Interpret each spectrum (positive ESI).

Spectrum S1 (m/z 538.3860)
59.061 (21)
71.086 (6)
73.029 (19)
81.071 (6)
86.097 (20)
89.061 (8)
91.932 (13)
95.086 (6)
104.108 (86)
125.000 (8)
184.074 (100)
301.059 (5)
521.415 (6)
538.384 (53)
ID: Level 3: LPC 19:0 | C27H56NO7P | [M+H]+. The spectrum gives chain length, not branching or attachment site. RT 5.6 min.

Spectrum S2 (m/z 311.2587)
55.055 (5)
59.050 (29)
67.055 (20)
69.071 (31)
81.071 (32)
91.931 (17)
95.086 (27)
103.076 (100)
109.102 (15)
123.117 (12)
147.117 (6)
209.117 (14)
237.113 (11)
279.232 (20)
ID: The ion is C19H35O3+. RT 4.5 min.

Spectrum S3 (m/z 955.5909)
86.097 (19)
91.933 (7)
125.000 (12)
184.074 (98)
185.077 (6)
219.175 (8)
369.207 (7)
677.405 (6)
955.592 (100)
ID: No annotation. RT 6.6 min.

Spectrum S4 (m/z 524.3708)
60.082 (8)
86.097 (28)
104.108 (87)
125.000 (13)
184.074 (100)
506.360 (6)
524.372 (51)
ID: Peaks explained: 184.074 C5H15NO4P+, 104.108 C5H14NO+. [M+H]+ of LPC 18:0, C26H54NO7P (rule-based lipid annotation). RT 5.2 min.

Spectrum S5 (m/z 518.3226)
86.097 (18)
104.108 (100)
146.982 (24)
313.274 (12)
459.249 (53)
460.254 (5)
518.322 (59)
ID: Lipid LPC 16:0 (C24H50NO7P, [M+Na]+), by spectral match. RT 4.3 min.

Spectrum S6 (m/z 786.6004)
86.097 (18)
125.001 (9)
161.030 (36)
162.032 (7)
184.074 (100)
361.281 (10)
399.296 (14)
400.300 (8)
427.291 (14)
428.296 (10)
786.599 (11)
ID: [M+H]+ of PC 36:2, C44H84NO8P (rule-based lipid annotation). Sum composition; the individual chains are not resolved. RT 6.6 min.

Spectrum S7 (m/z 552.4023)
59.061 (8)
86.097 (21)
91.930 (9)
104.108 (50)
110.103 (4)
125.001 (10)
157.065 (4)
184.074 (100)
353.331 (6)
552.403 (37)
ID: Fragment formulas: 184.074 C5H15NO4P+, 104.108 C5H14NO+, 86.097 C5H12N+. lysophosphatidylcholine; LPC 20:0; C28H58NO7P; [M+H]+. RT 6.3 min.

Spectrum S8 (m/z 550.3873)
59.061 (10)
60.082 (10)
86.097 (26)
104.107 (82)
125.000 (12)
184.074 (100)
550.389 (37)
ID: Main product ions: 184.074 C5H15NO4P+, 125.000 C2H6O4P+, 104.107 C5H14NO+, 86.097 C5H12N+. lysophosphatidylcholine; LPC 20:1; C28H56NO7P; [M+H]+. The chain is known only by its carbons and double bonds. RT 5.2 min.

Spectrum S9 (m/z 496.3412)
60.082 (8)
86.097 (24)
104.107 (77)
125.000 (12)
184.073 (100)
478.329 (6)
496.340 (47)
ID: lysophosphatidylcholine; LPC 16:0; C24H50NO7P; [M+H]+. The spectrum gives chain length, not branching or attachment site. RT 4.6 min.

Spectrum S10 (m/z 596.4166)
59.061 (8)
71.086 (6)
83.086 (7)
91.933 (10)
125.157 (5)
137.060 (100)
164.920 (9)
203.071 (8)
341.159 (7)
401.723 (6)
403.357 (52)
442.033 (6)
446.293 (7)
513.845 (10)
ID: Fragments: 403.357 C27H47O2+, 203.071 C12H11O3+, 137.060 C8H9O2+, 83.086 C6H11+. C33H58NO8+; most likely C33H54O8 as [M+NH4]+. No structure assigned. RT 6.1 min.

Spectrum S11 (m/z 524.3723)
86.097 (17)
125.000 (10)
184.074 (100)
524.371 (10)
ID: lysophosphatidylcholine; LPC 18:0; C26H54NO7P; [M+H]+. The spectrum gives chain length, not branching or attachment site. RT 4.7 min.

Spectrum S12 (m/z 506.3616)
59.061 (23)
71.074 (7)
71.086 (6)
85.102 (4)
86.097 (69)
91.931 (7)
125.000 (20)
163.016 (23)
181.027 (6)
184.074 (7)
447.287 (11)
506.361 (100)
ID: Peaks explained: 447.287 C23H44O6P+, 184.074 C5H15NO4P+, 163.016 C5H8O4P+, 125.000 C2H6O4P+, 86.097 C5H12N+, 71.086 C5H11+. The ion is C26H53NO6P+. RT 4.6 min.

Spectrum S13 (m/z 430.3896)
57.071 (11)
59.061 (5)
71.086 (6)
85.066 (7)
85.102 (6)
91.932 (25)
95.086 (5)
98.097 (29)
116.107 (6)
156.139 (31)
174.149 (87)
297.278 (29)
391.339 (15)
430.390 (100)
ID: Peaks explained: 297.278 C19H37O2+, 174.149 C9H20NO2+, 156.139 C9H18NO+, 98.097 C6H12N+. C25H52NO4+; most likely C25H51NO4 as [M+H]+. No structure assigned. Class: Fatty Acyls. RT 6.2 min.
Possible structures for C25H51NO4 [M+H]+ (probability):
CCCCCCCCCCCCCCCC(=O)OC(C)CN(CC(C)O)CC(C)O (in silico) (0.19)
none of these (0.81)

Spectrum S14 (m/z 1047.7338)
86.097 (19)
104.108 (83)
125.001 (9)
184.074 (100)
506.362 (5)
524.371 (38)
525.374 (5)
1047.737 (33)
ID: The ion is C52H109N2O14P2+. RT 4.9 min.

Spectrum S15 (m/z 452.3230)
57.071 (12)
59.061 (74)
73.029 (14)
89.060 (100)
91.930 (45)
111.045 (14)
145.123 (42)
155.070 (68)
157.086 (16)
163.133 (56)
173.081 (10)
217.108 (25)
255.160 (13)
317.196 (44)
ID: [M+NH4]+ of C22H42O8: Bis[2-(2-butoxyethoxy)ethyl] hexandioate, CCCCOCCOCCOC(=O)CCCCC(=O)OCCOCCOCCCC, or an isomer much like it. RT 5.9 min.
Possible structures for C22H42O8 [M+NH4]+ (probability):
Bis[2-(2-butoxyethoxy)ethyl] hexandioate, CCCCOCCOCCOC(=O)CCCCC(=O)OCCOCCOCCCC (0.35)
bis[2-[2-(2-methylpropoxy)ethoxy]ethyl] hexanedioate, CC(C)COCCOCCOC(=O)CCCCC(=O)OCCOCCOCC(C)C (0.04)
bis[2-(2-butoxyethoxy)ethyl] 2-propylpropanedioate, CCCCOCCOCCOC(=O)C(CCC)C(=O)OCCOCCOCCCC (0.04)
none of these (0.57)

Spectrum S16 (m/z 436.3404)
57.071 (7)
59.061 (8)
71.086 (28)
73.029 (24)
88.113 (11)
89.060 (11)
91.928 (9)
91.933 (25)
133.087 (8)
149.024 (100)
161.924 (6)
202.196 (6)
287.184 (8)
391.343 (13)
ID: The ion is C26H46NO4+. RT 6.0 min.

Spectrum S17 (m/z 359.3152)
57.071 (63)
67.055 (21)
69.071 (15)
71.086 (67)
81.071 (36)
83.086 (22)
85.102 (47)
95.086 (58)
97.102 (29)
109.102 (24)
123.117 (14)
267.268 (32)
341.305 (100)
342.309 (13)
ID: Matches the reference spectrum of MG 18:0: C21H42O4, ion [M+H]+. The spectrum gives chain length, not branching or attachment site. RT 6.6 min.

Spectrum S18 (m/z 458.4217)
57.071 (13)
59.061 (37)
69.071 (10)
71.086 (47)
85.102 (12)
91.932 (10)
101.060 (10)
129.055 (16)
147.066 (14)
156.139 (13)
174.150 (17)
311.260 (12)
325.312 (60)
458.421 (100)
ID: The ion is C27H56NO4+. RT 6.5 min.
Possible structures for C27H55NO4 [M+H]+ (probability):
CCCCCCCCCCCCCCCCCC(=O)OC(C)CN(CC(C)O)CC(C)O (in silico) (0.12)
none of these (0.88)

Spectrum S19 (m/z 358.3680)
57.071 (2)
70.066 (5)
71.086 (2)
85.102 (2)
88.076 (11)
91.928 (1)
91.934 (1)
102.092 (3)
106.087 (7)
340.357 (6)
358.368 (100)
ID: The ion is C22H48NO2+. RT 4.9 min.

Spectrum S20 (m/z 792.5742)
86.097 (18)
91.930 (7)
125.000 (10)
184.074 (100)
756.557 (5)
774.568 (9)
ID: [M+H]+ of PC 34:1;O2, C42H82NO10P. RT 5.3 min.

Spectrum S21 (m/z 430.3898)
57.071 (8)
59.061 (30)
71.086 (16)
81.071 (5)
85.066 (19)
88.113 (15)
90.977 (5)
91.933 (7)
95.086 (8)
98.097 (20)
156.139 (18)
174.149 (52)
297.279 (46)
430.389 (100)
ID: Fragments: 297.279 C19H37O2+, 174.149 C9H20NO2+, 156.139 C9H18NO+, 98.097 C6H12N+, 85.066 C5H9O+, 71.086 C5H11+. C25H52NO4+; most likely C25H51NO4 as [M+H]+. No structure assigned. RT 5.7 min.
Possible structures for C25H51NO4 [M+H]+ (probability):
CCCCCCCCCCCCCCCC(=O)OC(C)CN(CC(C)O)CC(C)O (in silico) (0.19)
none of these (0.81)

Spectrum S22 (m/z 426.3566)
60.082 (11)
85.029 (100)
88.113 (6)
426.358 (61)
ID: The ion is C25H48NO4+. RT 4.2 min.

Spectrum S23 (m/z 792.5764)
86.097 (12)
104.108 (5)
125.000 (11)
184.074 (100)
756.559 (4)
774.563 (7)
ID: [M+H]+ of PC 34:1;O2, C42H82NO10P. RT 5.0 min.

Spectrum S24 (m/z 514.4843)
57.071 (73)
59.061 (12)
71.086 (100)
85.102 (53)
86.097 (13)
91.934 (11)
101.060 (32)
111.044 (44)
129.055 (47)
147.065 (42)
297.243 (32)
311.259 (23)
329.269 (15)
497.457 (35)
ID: Fragment formulas: 129.055 C6H9O3+, 85.102 C6H13+, 71.086 C5H11+, 57.071 C4H9+. C31H64NO4+; most likely C31H60O4 as [M+NH4]+. No structure assigned. RT 4.5 min.
Possible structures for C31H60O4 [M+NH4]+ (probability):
1-O-dodecyl 6-O-tridecyl hexanedioate, CCCCCCCCCCCCCOC(=O)CCCCC(=O)OCCCCCCCCCCCC (0.11)
CC(C)CCCCCCCCCCOC(=O)CCCCC(=O)OCCCCCCCCCC(C)C (in silico) (0.04)
none of these (0.85)

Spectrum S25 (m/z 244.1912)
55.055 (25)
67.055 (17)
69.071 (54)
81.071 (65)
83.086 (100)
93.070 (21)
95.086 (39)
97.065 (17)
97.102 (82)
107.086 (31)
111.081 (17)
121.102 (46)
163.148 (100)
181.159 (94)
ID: Main product ions: 181.159 C12H21O+, 163.148 C12H19+, 97.102 C7H13+, 83.086 C6H11+, 81.071 C6H9+, 69.071 C5H9+. C13H26NO3+; most likely C13H25NO3 as [M+H]+. No structure assigned. Class: Fatty Acyls. RT 5.5 min.
Possible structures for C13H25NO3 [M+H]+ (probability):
13-amino-13-oxotridecanoic acid, NC(=O)CCCCCCCCCCCC(=O)O (in silico) (0.13)
none of these (0.87)

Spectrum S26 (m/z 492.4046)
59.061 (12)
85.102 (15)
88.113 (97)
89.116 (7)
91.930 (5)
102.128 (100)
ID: The ion is C30H54NO4+. Class: Benzene and substituted derivatives. RT 6.2 min.

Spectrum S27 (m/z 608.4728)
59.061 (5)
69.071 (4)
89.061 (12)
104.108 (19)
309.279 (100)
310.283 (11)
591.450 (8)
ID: C32H66NO9+; most likely C32H62O9 as [M+NH4]+. No structure assigned. RT 5.3 min.
Possible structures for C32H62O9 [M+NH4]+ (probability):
CCCCCCCCC=CCCCCCCCC(=O)OCCOCCOCCOCCOCCOCCOCCO (in silico) (0.13)
none of these (0.87)

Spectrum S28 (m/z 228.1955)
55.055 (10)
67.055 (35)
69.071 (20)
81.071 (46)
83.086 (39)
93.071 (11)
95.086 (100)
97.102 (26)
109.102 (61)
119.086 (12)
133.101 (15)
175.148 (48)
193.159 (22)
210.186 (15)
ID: Fragments: 175.148 C13H19+, 109.102 C8H13+, 95.086 C7H11+, 83.086 C6H11+, 81.071 C6H9+, 67.055 C5H7+. The ion is C13H26NO2+. RT 5.2 min.

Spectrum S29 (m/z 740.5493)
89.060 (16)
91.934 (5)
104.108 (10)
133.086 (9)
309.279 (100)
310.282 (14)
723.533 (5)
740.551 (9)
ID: C38H78NO12+; most likely C38H74O12 as [M+NH4]+. No structure assigned. RT 5.1 min.
Possible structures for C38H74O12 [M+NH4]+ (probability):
CCCCCCCCC=CCCCCCCCC(=O)OCCOCCOCCOCCOCCOCCOCCOCCOCCOCCO (in silico) (0.22)
none of these (0.78)

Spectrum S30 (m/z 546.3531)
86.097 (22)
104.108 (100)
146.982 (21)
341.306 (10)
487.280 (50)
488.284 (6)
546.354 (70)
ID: Main product ions: 487.280 C23H45NaO7P+, 104.108 C5H14NO+. The ion is C26H54NNaO7P+. Class: Glycerophospholipids. RT 5.0 min.

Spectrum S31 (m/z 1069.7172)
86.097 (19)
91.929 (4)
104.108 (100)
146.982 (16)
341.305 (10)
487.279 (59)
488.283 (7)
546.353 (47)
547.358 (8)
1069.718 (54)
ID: The ion is C52H108N2NaO14P2+. Class: Glycerophospholipids. RT 5.0 min.

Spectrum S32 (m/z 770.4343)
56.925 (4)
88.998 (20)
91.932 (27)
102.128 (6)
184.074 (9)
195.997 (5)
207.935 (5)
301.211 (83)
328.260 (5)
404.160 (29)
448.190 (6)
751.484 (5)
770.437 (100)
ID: Unknown. RT 5.3 min.

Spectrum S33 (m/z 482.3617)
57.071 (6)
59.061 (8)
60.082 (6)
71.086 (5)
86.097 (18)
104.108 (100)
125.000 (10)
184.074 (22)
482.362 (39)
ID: LPC O-16:0, C24H52NO6P, [M+H]+ (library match). RT 4.5 min.

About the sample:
Species: Homo sapiens
Mass spectrometer: Q-Exactive
Preparation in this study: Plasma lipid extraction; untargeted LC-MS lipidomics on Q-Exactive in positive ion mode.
Method: positive mode LC-MS, Q-Exactive
Material: plasma
Clinical group: early-stage lung cancer
Data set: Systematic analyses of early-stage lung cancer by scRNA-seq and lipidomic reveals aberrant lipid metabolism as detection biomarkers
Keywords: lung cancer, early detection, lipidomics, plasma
